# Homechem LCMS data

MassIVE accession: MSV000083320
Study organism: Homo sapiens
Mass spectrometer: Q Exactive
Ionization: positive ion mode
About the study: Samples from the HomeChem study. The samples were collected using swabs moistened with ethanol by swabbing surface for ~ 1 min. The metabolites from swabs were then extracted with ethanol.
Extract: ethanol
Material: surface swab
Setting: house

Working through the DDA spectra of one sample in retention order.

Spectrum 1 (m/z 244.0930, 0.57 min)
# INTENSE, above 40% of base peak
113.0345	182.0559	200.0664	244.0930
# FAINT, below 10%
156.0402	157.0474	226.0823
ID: Formula only (level 4): ion C9H14N3O5+; adduct uncertain.
Assigned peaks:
113.0345 C4H5N2O2+
156.0402 C5H6N3O3+
182.0559 C7H8N3O3+
200.0664 C7H10N3O4+
244.0930 C9H14N3O5+ precursor

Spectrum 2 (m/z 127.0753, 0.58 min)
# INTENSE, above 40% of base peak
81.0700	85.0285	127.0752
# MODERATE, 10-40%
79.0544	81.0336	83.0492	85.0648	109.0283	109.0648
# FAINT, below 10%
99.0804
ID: Ion formula C7H11O2+; adduct and structure open.
Assigned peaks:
79.0544 C6H7+
81.0336 C5H5O+
81.0700 C6H9+
83.0492 C5H7O+
85.0285 C4H5O2+
85.0648 C5H9O+
99.0804 C6H11O+
109.0648 C7H9O+
127.0752 C7H11O2+ precursor

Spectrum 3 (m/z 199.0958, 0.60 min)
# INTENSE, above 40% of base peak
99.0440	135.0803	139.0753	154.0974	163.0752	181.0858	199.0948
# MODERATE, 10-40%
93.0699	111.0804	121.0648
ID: Unassigned.
